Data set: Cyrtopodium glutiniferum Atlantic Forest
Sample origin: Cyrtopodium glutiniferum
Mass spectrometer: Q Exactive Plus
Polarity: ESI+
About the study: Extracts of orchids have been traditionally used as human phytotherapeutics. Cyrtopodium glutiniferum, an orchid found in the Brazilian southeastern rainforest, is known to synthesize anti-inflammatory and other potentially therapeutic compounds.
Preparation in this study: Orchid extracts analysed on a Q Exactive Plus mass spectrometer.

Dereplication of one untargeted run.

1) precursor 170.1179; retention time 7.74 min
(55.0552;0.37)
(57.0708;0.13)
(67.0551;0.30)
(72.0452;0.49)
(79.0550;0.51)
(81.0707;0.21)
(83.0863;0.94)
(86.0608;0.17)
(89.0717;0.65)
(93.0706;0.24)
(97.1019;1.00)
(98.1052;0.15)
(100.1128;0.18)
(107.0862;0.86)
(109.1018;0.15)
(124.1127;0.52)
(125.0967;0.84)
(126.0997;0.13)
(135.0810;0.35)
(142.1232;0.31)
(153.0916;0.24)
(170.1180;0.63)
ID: The ion is C9H16NO2+.
Annotated peaks: m/z 170.1180 C9H16NO2+ (precursor); m/z 153.0916 C9H13O2+ (loss of NH3); m/z 142.1232 C8H16NO+ (loss of CO); m/z 135.0810 C9H11O+ (loss of H2O + NH3); m/z 125.0967 C8H13O+ (loss of CH3NO); m/z 124.1127 C8H14N+ (loss of CH2O2); m/z 109.1018 C8H13+ (loss of CH3NO2); m/z 107.0862 C8H11+ (loss of CH5NO2); m/z 100.1128 C6H14N+ (loss of C3H2O2); m/z 97.1019 C7H13+ (loss of C2H3NO2); m/z 93.0706 C7H9+ (loss of C2H7NO2); m/z 86.0608 C4H8NO+ (loss of C5H8O); m/z 83.0863 C6H11+ (loss of C3H5NO2); m/z 81.0707 C6H9+ (loss of C3H7NO2); m/z 79.0550 C6H7+ (loss of C3H9NO2); m/z 72.0452 C3H6NO+ (loss of C6H10O); m/z 67.0551 C5H7+; m/z 57.0708 C4H9+; m/z 55.0552 C4H7+

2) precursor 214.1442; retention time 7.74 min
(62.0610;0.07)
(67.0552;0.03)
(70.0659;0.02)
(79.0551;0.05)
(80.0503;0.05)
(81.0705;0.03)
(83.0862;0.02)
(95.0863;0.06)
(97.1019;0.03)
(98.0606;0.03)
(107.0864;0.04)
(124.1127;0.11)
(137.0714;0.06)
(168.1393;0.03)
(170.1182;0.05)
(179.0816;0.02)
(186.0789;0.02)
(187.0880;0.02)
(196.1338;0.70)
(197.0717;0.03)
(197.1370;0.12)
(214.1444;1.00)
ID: The ion is C11H20NO3+.
Annotated peaks: m/z 214.1444 C11H20NO3+ (precursor); m/z 196.1338 C11H18NO2+ (loss of H2O); m/z 170.1182 C9H16NO2+ (loss of C2H4O); m/z 168.1393 C10H18NO+ (loss of CH2O2); m/z 124.1127 C8H14N+ (loss of C3H6O3); m/z 107.0864 C8H11+; m/z 98.0606 C5H8NO+; m/z 95.0863 C7H11+; m/z 81.0705 C6H9+; m/z 80.0503 C5H6N+; m/z 79.0551 C6H7+; m/z 67.0552 C5H7+; m/z 62.0610 C2H8NO+

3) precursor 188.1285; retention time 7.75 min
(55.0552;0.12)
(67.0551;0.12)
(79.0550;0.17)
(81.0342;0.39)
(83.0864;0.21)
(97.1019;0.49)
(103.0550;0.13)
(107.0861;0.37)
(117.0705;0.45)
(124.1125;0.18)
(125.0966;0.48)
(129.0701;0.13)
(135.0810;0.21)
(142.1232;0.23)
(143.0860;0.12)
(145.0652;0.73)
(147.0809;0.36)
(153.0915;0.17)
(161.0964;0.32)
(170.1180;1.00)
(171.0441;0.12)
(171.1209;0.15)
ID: The ion is C9H18NO3+.
Annotated peaks: m/z 170.1180 C9H16NO2+ (loss of H2O); m/z 153.0915 C9H13O2+ (loss of H2O + NH3); m/z 142.1232 C8H16NO+ (loss of CH2O2); m/z 135.0810 C9H11O+ (loss of 2 H2O + NH3); m/z 125.0966 C8H13O+ (loss of CH5NO2); m/z 124.1125 C8H14N+ (loss of CH2O2 + H2O); m/z 117.0705 C9H9+ (loss of H9NO3); m/z 107.0861 C8H11+ (loss of CH7NO3); m/z 103.0550 C8H7+ (loss of CH11NO3); m/z 97.1019 C7H13+ (loss of C2H5NO3); m/z 83.0864 C6H11+; m/z 81.0342 C5H5O+; m/z 79.0550 C6H7+; m/z 67.0551 C5H7+; m/z 55.0552 C4H7+

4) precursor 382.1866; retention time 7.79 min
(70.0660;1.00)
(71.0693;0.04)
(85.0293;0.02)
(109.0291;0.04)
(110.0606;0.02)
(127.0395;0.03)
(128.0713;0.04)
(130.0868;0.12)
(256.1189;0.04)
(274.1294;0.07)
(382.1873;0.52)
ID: The ion is C19H28NO7+.
Annotated peaks: m/z 382.1873 C19H28NO7+ (precursor); m/z 274.1294 C12H20NO6+; m/z 130.0868 C6H12NO2+; m/z 128.0713 C6H10NO2+; m/z 70.0660 C4H8N+

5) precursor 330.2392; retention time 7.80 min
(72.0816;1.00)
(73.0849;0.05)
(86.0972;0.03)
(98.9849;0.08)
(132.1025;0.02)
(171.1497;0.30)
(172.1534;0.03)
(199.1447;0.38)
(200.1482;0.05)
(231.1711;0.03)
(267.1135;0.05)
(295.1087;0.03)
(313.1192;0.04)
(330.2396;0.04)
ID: C16H32N3O4+; most likely C16H31N3O4 as [M+H]+. No structure assigned.
Annotated peaks: m/z 330.2396 C16H32N3O4+ (precursor); m/z 199.1447 C10H19N2O2+; m/z 171.1497 C9H19N2O+; m/z 72.0816 C4H10N+
Candidates for C16H31N3O4 [M+H]+, with the chance of each: Val-Val-Leu, CC(C)CC(NC(=O)C(NC(=O)C(N)C(C)C)C(C)C)C(=O)O 0.09; Val-Val-Ile, CCC(C)C(NC(=O)C(NC(=O)C(N)C(C)C)C(C)C)C(=O)O 0.08; something else 0.83

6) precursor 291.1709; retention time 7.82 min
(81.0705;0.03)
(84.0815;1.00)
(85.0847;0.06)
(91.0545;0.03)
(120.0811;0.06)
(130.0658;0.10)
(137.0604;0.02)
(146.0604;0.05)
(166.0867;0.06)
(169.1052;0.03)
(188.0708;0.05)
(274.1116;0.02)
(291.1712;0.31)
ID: The ion is C16H23N2O3+.
Annotated peaks: m/z 291.1712 C16H23N2O3+ (precursor); m/z 188.0708 C11H10NO2+; m/z 166.0867 C9H12NO2+; m/z 146.0604 C9H8NO+; m/z 130.0658 C9H8N+; m/z 120.0811 C8H10N+; m/z 84.0815 C5H10N+

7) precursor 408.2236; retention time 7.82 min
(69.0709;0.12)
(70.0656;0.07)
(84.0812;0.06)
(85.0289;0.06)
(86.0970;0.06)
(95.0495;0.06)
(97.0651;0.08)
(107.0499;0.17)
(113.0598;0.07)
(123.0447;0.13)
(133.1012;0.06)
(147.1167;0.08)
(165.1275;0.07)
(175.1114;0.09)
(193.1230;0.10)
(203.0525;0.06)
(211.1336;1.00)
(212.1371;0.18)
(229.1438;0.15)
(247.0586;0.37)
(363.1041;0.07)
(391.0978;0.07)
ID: C18H34NO9+; most likely C18H30O9 as [M+NH4]+. No structure assigned.
Annotated peaks: m/z 229.1438 C12H21O4+; m/z 211.1336 C12H19O3+; m/z 193.1230 C12H17O2+; m/z 165.1275 C11H17O+; m/z 147.1167 C11H15+; m/z 133.1012 C10H13+; m/z 123.0447 C7H7O2+; m/z 113.0598 C6H9O2+; m/z 107.0499 C7H7O+; m/z 97.0651 C6H9O+; m/z 95.0495 C6H7O+; m/z 85.0289 C4H5O2+; m/z 69.0709 C5H9+

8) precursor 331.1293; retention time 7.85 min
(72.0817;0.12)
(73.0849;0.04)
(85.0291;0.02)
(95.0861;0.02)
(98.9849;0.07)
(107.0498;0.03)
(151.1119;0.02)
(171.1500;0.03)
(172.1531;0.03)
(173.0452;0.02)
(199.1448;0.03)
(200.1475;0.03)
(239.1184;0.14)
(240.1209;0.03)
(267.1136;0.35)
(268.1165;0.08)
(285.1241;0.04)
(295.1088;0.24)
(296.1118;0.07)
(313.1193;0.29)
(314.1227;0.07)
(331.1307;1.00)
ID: C17H19N2O5+ fits the precursor and fragments; [M+H]+ of C17H18N2O5. Structure not assigned.
Annotated peaks: m/z 331.1307 C17H19N2O5+ (precursor); m/z 313.1193 C17H17N2O4+ (loss of H2O); m/z 295.1088 C17H15N2O3+ (loss of 2 H2O); m/z 285.1241 C16H17N2O3+ (loss of CH2O2); m/z 267.1136 C16H15N2O2+ (loss of CH2O2 + H2O); m/z 239.1184 C15H15N2O+ (loss of C2H4O4); m/z 173.0452 C7H9O5+; m/z 151.1119 C10H15O+; m/z 107.0498 C7H7O+; m/z 95.0861 C7H11+; m/z 85.0291 C4H5O2+; m/z 72.0817 C4H10N+
